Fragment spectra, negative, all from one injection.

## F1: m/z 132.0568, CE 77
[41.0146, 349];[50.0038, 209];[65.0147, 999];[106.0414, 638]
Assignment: Likely formula C7H7N3 ([M-H]-, ion C7H6N3-). Estimated probability 0.92. Retention time: 1177 s.
Peak formulas, by exact mass: 106.0414 C5H4N3- (C2H2 lost) | 65.0147 C3HN2- (C4H5N lost) | 50.0038 C3N- (C4H6N2 lost)

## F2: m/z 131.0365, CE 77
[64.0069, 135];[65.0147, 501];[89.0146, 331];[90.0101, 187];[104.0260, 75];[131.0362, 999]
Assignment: Ion formula C6H3N4-; adduct and structure open. Class: Organonitrogen compounds. Estimated probability 1.00. Retention time: 1178 s.
Peak formulas, by exact mass: 131.0362 C6H3N4- precursor | 90.0101 C4N3- (C2H3N lost) | 65.0147 C3HN2- (C3H2N2 lost) | 64.0069 C3N2-•

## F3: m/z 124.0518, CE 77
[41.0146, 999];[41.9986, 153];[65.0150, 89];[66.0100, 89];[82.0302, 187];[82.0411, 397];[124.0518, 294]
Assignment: Likely formula C5H7N3O ([M-H]-, ion C5H6N3O-). Estimated probability 0.99. Retention time: 1177 s.
Peak formulas, by exact mass: 124.0518 C5H6N3O- precursor | 82.0411 C3H4N3- (C2H2O lost) | 82.0302 C4H4NO- (CH2N2 lost) | 65.0150 C3HN2- (C2H5NO lost) | 41.9986 CNO- (C4H6N2 lost)
Candidates for C5H7N3O [M-H]-, with the chance of each: CC1=NC(=N)NC(=O)C1 (in silico), p=0.06 | 6-amino-2-imino-3H-pyridin-4-ol, N=C1CC(O)=CC(N)=N1, p=0.04 | something else, p=0.90

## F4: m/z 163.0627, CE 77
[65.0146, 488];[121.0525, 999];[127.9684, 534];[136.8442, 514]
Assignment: Likely formula C7H8N4O ([M-H]-, ion C7H7N4O-). Estimated probability 0.90. Retention time: 1177 s.
Peak formulas, by exact mass: 121.0525 C5H5N4- (C2H2O lost) | 65.0146 C3HN2- (C4H6N2O lost)
Candidates for C7H8N4O [M-H]-, with the chance of each: 2-amino-5-methyl-6H-pyrazolo[1,5-a]pyrimidin-7-one, CC1=Nc2cc(N)nn2C(=O)C1, p=0.08 | N-[3-(1H-1,2,4-triazol-5-yl)prop-2-ynyl]acetamide, CC(=O)NCC#Cc1ncn[nH]1, p=0.05 | 1-(6,7-dihydropurin-1-yl)ethanone, CC(=O)N1C=Nc2nc[nH]c2C1, p=0.03 | something else, p=0.84

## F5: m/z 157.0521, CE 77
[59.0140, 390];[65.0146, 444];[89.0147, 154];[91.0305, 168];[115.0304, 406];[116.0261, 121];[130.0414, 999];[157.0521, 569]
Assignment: Likely formula C8H6N4 ([M-H]-, ion C8H5N4-). Estimated probability 0.85. Retention time: 1178 s.
Peak formulas, by exact mass: 157.0521 C8H5N4- precursor | 130.0414 C7H4N3- (HCN lost) | 91.0305 C5H3N2- (C3H2N2 lost) | 65.0146 C3HN2- (C5H4N2 lost)

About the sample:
Organism: Escherichia coli
Instrument: Thermo Orbitrap Exploris 240
Time: 4 h
Material: bacterial cell pellet
Dose: 4x MIC
Strain: clinical isolate
Data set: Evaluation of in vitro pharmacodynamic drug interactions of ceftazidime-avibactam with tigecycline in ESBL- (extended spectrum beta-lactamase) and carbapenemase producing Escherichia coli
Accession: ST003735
